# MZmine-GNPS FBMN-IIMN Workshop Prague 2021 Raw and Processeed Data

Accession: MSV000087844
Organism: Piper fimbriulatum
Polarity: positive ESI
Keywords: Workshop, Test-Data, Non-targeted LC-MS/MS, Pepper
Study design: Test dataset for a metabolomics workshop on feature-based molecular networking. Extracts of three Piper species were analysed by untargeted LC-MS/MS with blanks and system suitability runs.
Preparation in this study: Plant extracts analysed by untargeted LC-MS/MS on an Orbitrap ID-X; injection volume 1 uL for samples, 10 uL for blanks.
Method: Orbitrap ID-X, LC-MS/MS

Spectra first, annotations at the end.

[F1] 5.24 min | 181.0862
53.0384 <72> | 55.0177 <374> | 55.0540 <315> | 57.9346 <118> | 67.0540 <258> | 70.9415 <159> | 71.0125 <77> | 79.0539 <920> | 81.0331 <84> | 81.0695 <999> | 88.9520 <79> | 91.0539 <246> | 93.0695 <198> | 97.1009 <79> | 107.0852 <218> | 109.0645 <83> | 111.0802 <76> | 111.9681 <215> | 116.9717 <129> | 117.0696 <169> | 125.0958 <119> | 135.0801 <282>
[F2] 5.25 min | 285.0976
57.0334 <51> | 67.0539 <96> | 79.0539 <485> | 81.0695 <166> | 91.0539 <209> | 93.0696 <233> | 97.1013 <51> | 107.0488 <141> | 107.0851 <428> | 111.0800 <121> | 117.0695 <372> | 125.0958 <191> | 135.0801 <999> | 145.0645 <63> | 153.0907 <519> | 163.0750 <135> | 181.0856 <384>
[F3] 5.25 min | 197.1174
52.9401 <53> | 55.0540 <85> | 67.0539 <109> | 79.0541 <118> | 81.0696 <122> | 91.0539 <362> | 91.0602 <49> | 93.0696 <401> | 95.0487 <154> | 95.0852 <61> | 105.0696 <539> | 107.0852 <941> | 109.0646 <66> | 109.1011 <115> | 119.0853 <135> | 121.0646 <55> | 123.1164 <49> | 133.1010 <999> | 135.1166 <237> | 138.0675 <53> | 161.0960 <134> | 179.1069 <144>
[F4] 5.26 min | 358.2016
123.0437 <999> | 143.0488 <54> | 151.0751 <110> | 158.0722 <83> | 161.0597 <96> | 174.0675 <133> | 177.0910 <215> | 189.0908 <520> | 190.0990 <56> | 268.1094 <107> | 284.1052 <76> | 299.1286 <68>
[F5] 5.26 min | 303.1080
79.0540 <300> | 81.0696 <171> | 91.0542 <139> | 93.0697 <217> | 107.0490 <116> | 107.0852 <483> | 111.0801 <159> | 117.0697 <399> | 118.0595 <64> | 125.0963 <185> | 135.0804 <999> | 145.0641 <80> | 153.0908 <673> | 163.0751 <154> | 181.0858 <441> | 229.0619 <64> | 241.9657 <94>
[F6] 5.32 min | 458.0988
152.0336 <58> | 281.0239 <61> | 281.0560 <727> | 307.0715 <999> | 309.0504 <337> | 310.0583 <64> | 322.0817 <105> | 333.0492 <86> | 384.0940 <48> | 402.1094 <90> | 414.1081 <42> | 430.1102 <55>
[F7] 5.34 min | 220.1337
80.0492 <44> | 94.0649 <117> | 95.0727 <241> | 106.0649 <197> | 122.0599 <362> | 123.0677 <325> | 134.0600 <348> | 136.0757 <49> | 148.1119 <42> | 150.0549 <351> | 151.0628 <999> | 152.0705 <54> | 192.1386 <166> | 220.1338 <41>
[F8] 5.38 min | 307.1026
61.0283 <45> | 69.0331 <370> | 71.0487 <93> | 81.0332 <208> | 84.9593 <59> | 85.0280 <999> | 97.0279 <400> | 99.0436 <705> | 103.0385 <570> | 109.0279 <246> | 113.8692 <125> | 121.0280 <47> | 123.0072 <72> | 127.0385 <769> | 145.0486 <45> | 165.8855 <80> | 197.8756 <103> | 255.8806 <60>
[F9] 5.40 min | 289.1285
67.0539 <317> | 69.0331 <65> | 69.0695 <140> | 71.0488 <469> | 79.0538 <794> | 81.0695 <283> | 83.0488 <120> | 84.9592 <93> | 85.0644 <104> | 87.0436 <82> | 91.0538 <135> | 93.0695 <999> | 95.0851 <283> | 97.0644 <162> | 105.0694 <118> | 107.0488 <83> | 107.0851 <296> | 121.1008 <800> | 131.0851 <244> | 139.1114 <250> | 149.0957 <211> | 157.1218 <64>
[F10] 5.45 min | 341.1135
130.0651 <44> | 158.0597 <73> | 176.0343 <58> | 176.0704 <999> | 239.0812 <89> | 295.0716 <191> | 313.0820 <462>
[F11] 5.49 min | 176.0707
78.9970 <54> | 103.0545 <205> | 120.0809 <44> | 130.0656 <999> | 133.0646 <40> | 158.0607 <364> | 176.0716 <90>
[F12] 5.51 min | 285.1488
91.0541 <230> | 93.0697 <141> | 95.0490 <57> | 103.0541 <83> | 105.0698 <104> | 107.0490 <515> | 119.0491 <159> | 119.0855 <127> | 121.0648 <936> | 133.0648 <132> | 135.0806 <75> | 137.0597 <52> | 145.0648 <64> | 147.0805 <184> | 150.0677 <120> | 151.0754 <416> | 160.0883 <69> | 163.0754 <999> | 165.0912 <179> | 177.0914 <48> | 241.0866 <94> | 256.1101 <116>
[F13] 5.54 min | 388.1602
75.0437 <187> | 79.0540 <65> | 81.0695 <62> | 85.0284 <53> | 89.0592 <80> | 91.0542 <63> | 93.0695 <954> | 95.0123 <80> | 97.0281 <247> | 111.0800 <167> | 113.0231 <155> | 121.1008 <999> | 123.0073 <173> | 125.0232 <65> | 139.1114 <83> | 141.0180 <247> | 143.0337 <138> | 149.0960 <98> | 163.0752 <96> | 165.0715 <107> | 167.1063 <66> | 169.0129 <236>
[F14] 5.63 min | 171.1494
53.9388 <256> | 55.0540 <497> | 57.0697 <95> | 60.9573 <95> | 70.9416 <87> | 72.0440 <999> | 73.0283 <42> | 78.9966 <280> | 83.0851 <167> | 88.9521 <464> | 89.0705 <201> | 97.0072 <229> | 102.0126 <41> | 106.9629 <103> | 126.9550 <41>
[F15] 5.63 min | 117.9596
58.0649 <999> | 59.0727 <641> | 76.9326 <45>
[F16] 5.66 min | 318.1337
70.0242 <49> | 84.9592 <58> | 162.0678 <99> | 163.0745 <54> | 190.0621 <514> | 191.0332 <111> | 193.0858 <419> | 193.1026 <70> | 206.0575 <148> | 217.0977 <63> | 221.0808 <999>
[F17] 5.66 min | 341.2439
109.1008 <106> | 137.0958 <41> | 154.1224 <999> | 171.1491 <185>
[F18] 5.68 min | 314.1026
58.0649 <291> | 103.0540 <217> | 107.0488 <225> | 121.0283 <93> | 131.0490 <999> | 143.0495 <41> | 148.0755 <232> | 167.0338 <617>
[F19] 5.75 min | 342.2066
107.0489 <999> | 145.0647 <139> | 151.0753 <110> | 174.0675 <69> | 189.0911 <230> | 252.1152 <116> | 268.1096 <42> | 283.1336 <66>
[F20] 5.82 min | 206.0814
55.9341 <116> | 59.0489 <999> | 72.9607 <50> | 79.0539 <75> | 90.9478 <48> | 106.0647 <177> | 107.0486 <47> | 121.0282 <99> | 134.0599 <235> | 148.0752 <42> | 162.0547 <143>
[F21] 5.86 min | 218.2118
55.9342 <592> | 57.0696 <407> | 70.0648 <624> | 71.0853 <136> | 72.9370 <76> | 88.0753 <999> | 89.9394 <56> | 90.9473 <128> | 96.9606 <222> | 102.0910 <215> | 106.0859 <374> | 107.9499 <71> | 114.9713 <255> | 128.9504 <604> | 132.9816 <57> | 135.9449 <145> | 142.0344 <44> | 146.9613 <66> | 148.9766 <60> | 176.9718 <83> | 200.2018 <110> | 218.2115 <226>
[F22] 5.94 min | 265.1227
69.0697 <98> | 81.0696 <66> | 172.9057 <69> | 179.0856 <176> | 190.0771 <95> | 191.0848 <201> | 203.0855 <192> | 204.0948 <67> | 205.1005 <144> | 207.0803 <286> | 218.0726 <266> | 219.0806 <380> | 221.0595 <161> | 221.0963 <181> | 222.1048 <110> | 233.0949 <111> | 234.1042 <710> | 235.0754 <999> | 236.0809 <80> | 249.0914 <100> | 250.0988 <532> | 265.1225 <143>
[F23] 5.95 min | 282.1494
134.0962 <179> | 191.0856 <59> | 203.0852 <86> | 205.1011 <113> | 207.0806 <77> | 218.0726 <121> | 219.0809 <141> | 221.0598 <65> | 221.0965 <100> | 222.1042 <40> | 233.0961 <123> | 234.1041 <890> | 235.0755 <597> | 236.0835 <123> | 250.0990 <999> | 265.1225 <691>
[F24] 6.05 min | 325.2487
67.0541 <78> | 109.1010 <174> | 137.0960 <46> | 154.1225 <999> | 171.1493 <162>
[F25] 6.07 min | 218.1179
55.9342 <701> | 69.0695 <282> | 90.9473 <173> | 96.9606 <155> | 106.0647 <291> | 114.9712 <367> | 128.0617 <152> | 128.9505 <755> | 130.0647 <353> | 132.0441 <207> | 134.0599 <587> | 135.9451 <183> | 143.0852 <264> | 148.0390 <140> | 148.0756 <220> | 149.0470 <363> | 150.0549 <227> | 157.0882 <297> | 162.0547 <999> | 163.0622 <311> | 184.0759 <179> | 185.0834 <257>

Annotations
F1 (181.0862): Ion formula C10H13O3+; adduct and structure open. May be an in-source fragment of F2.
Annotated peaks: 53.0384: C4H5+ | 55.0177: C3H3O+ | 55.0540: C4H7+ | 67.0540: C5H7+ | 71.0125: C3H3O2+ | 79.0539: C6H7+ | 81.0331: C5H5O+ | 81.0695: C6H9+ | 91.0539: C7H7+ loss of C3H6O3 | 93.0695: C7H9+ loss of C3H4O3 | 97.1009: C7H13+ loss of C3O3 | 107.0852: C8H11+ loss of C2H2O3 | 109.0645: C7H9O+ loss of C3H4O2 | 111.0802: C7H11O+ loss of C3H2O2 | 117.0696: C9H9+ loss of CH2O2 + H2O | 125.0958: C8H13O+ loss of C2O2 | 135.0801: C9H11O+ loss of CH2O2
F2 (285.0976): Ion formula C13H17O7+; adduct and structure open.
Annotated peaks: 57.0334: C3H5O+ | 67.0539: C5H7+ | 79.0539: C6H7+ | 81.0695: C6H9+ | 91.0539: C7H7+ | 93.0696: C7H9+ | 97.1013: C7H13+ | 107.0488: C7H7O+ | 107.0851: C8H11+ | 111.0800: C7H11O+ | 117.0695: C9H9+ | 125.0958: C8H13O+ | 135.0801: C9H11O+ | 145.0645: C10H9O+ | 153.0907: C9H13O2+ | 163.0750: C10H11O2+ | 181.0856: C10H13O3+
F3 (197.1174): [M+H]+ of C11H16O3. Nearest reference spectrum Loliolide, CC1(C)CC(O)CC2(C)OC(=O)C=C12; the fit is partial, so an isomer is as likely.
Annotated peaks: 79.0541: C6H7+ | 81.0696: C6H9+ | 91.0539: C7H7+ | 93.0696: C7H9+ | 95.0487: C6H7O+ | 95.0852: C7H11+ | 105.0696: C8H9+ loss of C3H8O3 | 107.0852: C8H11+ loss of C3H6O3 | 109.0646: C7H9O+ loss of C4H8O2 | 109.1011: C8H13+ loss of C3H4O3 | 119.0853: C9H11+ loss of C2H6O3 | 121.0646: C8H9O+ loss of C3H8O2 | 123.1164: C9H15+ loss of C2H2O3 | 133.1010: C10H13+ loss of CH2O2 + H2O | 135.1166: C10H15+ loss of CH2O3 | 161.0960: C11H13O+ loss of 2 H2O | 179.1069: C11H15O2+ loss of H2O
F4 (358.2016): Ion formula C21H28NO4+; adduct and structure open.
Annotated peaks: 123.0437: C7H7O2+ | 143.0488: C10H7O+ | 151.0751: C9H11O2+ | 161.0597: C10H9O2+ | 174.0675: C11H10O2+• | 177.0910: C11H13O2+ | 189.0908: C12H13O2+ | 268.1094: C17H16O3+•
F5 (303.1080): Ion formula C13H19O8+; adduct and structure open.
Annotated peaks: 79.0540: C6H7+ | 81.0696: C6H9+ | 91.0542: C7H7+ | 93.0697: C7H9+ | 107.0490: C7H7O+ | 107.0852: C8H11+ | 111.0801: C7H11O+ | 117.0697: C9H9+ | 125.0963: C8H13O+ | 135.0804: C9H11O+ | 145.0641: C10H9O+ | 153.0908: C9H13O2+ | 163.0751: C10H11O2+ | 181.0858: C10H13O3+
F6 (458.0988): Unassigned.
F7 (220.1337): Ion C13H18NO2+, likely [M+H]+ of C13H17NO2; structure open.
Annotated peaks: 80.0492: C5H6N+ | 94.0649: C6H8N+ | 106.0649: C7H8N+ | 122.0599: C7H8NO+ loss of C6H10O | 123.0677: C7H9NO+• | 134.0600: C8H8NO+ loss of C5H10O | 136.0757: C8H10NO+ loss of C5H8O | 148.1119: C10H14N+ loss of C3H4O2 | 150.0549: C8H8NO2+ loss of C5H10 | 151.0628: C8H9NO2+• | 152.0705: C8H10NO2+ loss of C5H8 | 192.1386: C12H18NO+ loss of CO | 220.1338: precursor
F8 (307.1026): Ion formula C12H19O9+; adduct and structure open.
Annotated peaks: 61.0283: C2H5O2+ | 69.0331: C4H5O+ | 71.0487: C4H7O+ | 81.0332: C5H5O+ | 85.0280: C4H5O2+ | 97.0279: C5H5O2+ | 99.0436: C5H7O2+ | 103.0385: C4H7O3+ | 109.0279: C6H5O2+ | 121.0280: C7H5O2+ | 127.0385: C6H7O3+ | 145.0486: C6H9O4+
F9 (289.1285): Ion C13H21O7+, likely [M+H]+ of C13H20O7; structure open.
Annotated peaks: 67.0539: C5H7+ | 69.0331: C4H5O+ | 69.0695: C5H9+ | 71.0488: C4H7O+ | 79.0538: C6H7+ | 81.0695: C6H9+ | 83.0488: C5H7O+ | 85.0644: C5H9O+ | 87.0436: C4H7O2+ | 91.0538: C7H7+ | 93.0695: C7H9+ | 95.0851: C7H11+ | 97.0644: C6H9O+ | 105.0694: C8H9+ | 107.0488: C7H7O+ | 107.0851: C8H11+ | 121.1008: C9H13+ | 131.0851: C10H11+ | 139.1114: C9H15O+ | 149.0957: C10H13O+ | 157.1218: C9H17O2+
F10 (341.1135): Ion formula probably C18H17N2O5+.
Annotated peaks: 130.0651: C9H8N+ | 158.0597: C10H8NO+ | 176.0343: C9H6NO3+ | 176.0704: C10H10NO2+ | 239.0812: C14H11N2O2+ | 295.0716: C16H11N2O4+ loss of C2H6O | 313.0820: C16H13N2O5+ loss of C2H4
F11 (176.0707): Ion C10H10NO2+, likely [M+H]+ of C10H9NO2; structure open.
Annotated peaks: 103.0545: C8H7+ loss of C2H3NO2 | 120.0809: C8H10N+ loss of C2O2 | 130.0656: C9H8N+ loss of CH2O2 | 133.0646: C9H9O+ loss of HNCO | 158.0607: C10H8NO+ loss of H2O | 176.0716: precursor
F12 (285.1488): Ion formula C18H21O3+; adduct and structure open.
Annotated peaks: 91.0541: C7H7+ | 93.0697: C7H9+ | 95.0490: C6H7O+ | 103.0541: C8H7+ | 105.0698: C8H9+ | 107.0490: C7H7O+ | 119.0491: C8H7O+ | 119.0855: C9H11+ | 121.0648: C8H9O+ | 133.0648: C9H9O+ | 135.0806: C9H11O+ | 137.0597: C8H9O2+ | 145.0648: C10H9O+ | 147.0805: C10H11O+ | 150.0677: C9H10O2+• | 151.0754: C9H11O2+ | 163.0754: C10H11O2+ | 165.0912: C10H13O2+ | 177.0914: C11H13O2+
F13 (388.1602): Ion C17H26NO9+, likely [M+NH4]+ of C17H22O9; structure open.
Annotated peaks: 75.0437: C3H7O2+ | 79.0540: C6H7+ | 81.0695: C6H9+ | 85.0284: C4H5O2+ | 89.0592: C4H9O2+ | 91.0542: C7H7+ | 93.0695: C7H9+ | 95.0123: C5H3O2+ | 97.0281: C5H5O2+ | 111.0800: C7H11O+ | 113.0231: C5H5O3+ | 121.1008: C9H13+ | 125.0232: C6H5O3+ | 139.1114: C9H15O+ | 141.0180: C6H5O4+ | 143.0337: C6H7O4+ | 149.0960: C10H13O+ | 163.0752: C10H11O2+ | 167.1063: C10H15O2+ | 169.0129: C7H5O5+
F14 (171.1494): Ion C9H19N2O+, likely [M+H]+ of C9H18N2O; structure open.
Annotated peaks: 55.0540: C4H7+ | 57.0697: C4H9+ | 72.0440: C3H6NO+ loss of C6H13N | 83.0851: C6H11+ loss of C3H8N2O | 89.0705: C3H9N2O+ loss of C6H10
Possible structures for C9H18N2O [M+H]+ (probability): 3-Cyclohexyl-1,1-dimethylurea, CN(C)C(=O)NC1CCCCC1, p=38% | other, p=62%
F15 (117.9596): No confident match or formula.
F16 (318.1337): Putatively Piperlongumine (C17H19NO5, [M+H]+): COc1cc(C=CC(=O)N2CCC=CC2=O)cc(OC)c1OC.
Annotated peaks: 190.0621: C11H10O3+• | 191.0332: C10H7O4+ | 193.0858: C11H13O3+ | 206.0575: C11H10O4+• | 221.0808: C12H13O4+ loss of C5H7NO
F17 (341.2439): Ion C18H33N2O4+, likely [M+H]+ of C18H32N2O4; structure open. Likely class: Fatty Acyls.
Annotated peaks: 109.1008: C8H13+ | 137.0958: C9H13O+ | 154.1224: C9H16NO+ | 171.1491: C9H19N2O+
F18 (314.1026): Ion C17H16NO5+, likely [M+H]+ of C17H15NO5; structure open.
Annotated peaks: 58.0649: C3H8N+ | 103.0540: C8H7+ | 107.0488: C7H7O+ | 121.0283: C7H5O2+ | 131.0490: C9H7O+ | 143.0495: C10H7O+ | 148.0755: C9H10NO+ | 167.0338: C8H7O4+
F19 (342.2066): Ion formula C21H28NO3+; adduct and structure open.
Annotated peaks: 107.0489: C7H7O+ | 145.0647: C10H9O+ | 151.0753: C9H11O2+ | 189.0911: C12H13O2+
F20 (206.0814): Ion formula probably C11H12NO3+.
Annotated peaks: 59.0489: C3H7O+ | 79.0539: C6H7+ | 106.0647: C7H8N+ | 107.0486: C7H7O+ loss of C4H5NO2 | 121.0282: C7H5O2+ loss of C4H7NO | 134.0599: C8H8NO+ loss of C3H4O2 | 148.0752: C9H10NO+ loss of C2H2O2 | 162.0547: C9H8NO2+ loss of C2H4O
F21 (218.2118): Ion formula C12H28NO2+; adduct and structure open.
Annotated peaks: 57.0696: C4H9+ | 70.0648: C4H8N+ | 71.0853: C5H11+ | 88.0753: C4H10NO+ | 102.0910: C5H12NO+ | 106.0859: C4H12NO2+ | 218.2115: precursor
Possible structures (probability): 2-[2-hydroxyethyl(octyl)amino]ethanol, CCCCCCCCN(CCO)CCO as [M+H]+, p=34% | Dodecanoic acid, CCCCCCCCCCCC(=O)O as [M+NH4]+, p=25% | other, p=41%
F22 (265.1227): Ion formula C18H17O2+; adduct and structure open.
Annotated peaks: 69.0697: C5H9+ | 81.0696: C6H9+ | 179.0856: C14H11+ loss of C4H6O2 | 191.0848: C15H11+ loss of C3H6O2 | 203.0855: C16H11+ loss of C2H6O2 | 205.1005: C16H13+ loss of C2H4O2 | 207.0803: C15H11O+ loss of C3H6O | 218.0726: C16H10O+• | 219.0806: C16H11O+ loss of C2H6O | 221.0595: C15H9O2+ loss of C3H8 | 221.0963: C16H13O+ loss of C2H4O | 233.0949: C17H13O+ loss of CH4O | 234.1042: C17H14O+• | 235.0754: C16H11O2+ loss of C2H6 | 250.0988: C17H14O2+• | 265.1225: precursor
F23 (282.1494): Ion C18H20NO2+, likely [M+H]+ of C18H19NO2; structure open. Likely class: Aporphines.
Annotated peaks: 134.0962: C9H12N+ | 191.0856: C15H11+ loss of C3H9NO2 | 203.0852: C16H11+ loss of C2H9NO2 | 205.1011: C16H13+ loss of C2H7NO2 | 207.0806: C15H11O+ loss of C3H9NO | 218.0726: C16H10O+• | 221.0965: C16H13O+ loss of C2H7NO | 233.0961: C17H13O+ loss of CH7NO | 234.1041: C17H14O+• | 236.0835: C16H12O2+• | 250.0990: C17H14O2+• | 265.1225: C18H17O2+ loss of NH3
Possible structures for C18H19NO2 [M+H]+ (probability): N-Nornuciferine hydrochloride(4846-19-9 free base), COc1cc2c3c(c1OC)-c1ccccc1CC3NCC2, p=30% | other, p=70%
F24 (325.2487): Ion C18H33N2O3+, likely [M+H]+ of C18H32N2O3; structure open.
Annotated peaks: 67.0541: C5H7+ | 109.1010: C8H13+ | 137.0960: C9H13O+ | 154.1225: C9H16NO+ | 171.1493: C9H19N2O+
F25 (218.1179): Ion C13H16NO2+, likely [M+H]+ of C13H15NO2; structure open.
Annotated peaks: 69.0695: C5H9+ | 106.0647: C7H8N+ | 128.0617: C10H8+• | 130.0647: C9H8N+ loss of C4H8O2 | 132.0441: C8H6NO+ loss of C5H10O | 134.0599: C8H8NO+ loss of C5H8O | 143.0852: C11H11+ loss of C2H5NO2 | 148.0390: C8H6NO2+ loss of C5H10 | 148.0756: C9H10NO+ loss of C4H6O | 149.0470: C8H7NO2+• | 150.0549: C8H8NO2+ loss of C5H8 | 157.0882: C11H11N+• | 162.0547: C9H8NO2+ loss of C4H8 | 163.0622: C9H9NO2+• | 184.0759: C12H10NO+ loss of CH6O | 185.0834: C12H11NO+•
